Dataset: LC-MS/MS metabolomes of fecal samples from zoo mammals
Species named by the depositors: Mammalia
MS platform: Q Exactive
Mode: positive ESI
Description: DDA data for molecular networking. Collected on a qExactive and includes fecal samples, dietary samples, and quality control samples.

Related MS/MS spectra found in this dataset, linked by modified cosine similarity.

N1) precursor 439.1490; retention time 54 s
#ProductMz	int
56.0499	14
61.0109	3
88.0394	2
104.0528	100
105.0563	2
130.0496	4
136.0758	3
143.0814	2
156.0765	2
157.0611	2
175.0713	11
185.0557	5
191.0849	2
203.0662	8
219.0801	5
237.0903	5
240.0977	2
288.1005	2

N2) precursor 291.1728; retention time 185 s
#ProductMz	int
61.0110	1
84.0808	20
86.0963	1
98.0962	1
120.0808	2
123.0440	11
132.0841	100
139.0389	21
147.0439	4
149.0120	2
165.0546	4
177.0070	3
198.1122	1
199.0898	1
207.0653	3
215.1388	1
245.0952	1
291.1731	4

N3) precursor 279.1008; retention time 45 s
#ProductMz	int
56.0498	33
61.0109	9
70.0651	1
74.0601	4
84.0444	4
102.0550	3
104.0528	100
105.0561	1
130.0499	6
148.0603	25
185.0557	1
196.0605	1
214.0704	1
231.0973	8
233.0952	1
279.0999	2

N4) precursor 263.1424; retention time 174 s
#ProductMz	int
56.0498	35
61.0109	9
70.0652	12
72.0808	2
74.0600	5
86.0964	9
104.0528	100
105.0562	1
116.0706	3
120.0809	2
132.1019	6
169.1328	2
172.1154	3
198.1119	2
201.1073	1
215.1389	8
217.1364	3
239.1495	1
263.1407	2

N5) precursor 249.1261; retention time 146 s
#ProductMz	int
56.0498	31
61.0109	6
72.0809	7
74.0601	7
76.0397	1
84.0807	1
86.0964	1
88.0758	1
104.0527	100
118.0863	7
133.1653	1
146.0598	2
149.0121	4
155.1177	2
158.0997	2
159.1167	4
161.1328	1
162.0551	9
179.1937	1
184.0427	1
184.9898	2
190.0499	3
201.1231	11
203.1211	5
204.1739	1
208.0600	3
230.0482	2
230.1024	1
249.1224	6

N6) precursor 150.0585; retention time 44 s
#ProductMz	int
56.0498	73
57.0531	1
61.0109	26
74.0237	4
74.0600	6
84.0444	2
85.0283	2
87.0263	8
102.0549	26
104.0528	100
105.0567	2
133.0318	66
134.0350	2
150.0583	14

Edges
N4 vs N5: delta m/z 14.0163, +CH2
N2 vs N4: delta m/z 28.0304, +C2H4
N4 vs N6: delta m/z 113.0839, +C6H11NO
N3 vs N6: delta m/z 129.0424, +C5H7NO3
N1 vs N3: delta m/z 160.0482, +C5H8N2O4

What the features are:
N5: Level 3: C10H20N2O3S | [M+H]+ | met-val or isomer | CSCCC(N)C(=O)NC(C(=O)O)C(C)C. (Organic acids and derivatives / Carboxylic acids and derivatives)
N4: Ion formula C11H23N2O3S+; adduct and structure open. Likely class: Carboxylic acids and derivatives.
N2: Level 3: related to the [M+H]+ ion of Met-Leu, CSCCC(N)C(=O)NC(CC(C)C)C(=O)O, with +C2H4 (+28.0313 Da). 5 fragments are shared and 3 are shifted. So [M+H]+ of C13H26N2O3S. The scaffold is a hypothesis.
N6: Losses: H3N (ammonia) to 133.0318, CH2O2 (formic acid (or H2O + CO)) to 104.0528, CH4S (methanethiol) to 102.0549. [M+H]+ of Methionine (C5H11NO2S); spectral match. CSCCC(N)C(=O)O. Class: Organic acids and derivatives > Carboxylic acids and derivatives.
N3: C10H19N2O5S+; most likely C10H18N2O5S as [M+H]+. No structure assigned. Likely class: Carboxylic acids and derivatives.
N1: C15H27N4O9S+; most likely C15H26N4O9S as [M+H]+. No structure assigned. Likely class: Polypeptides.
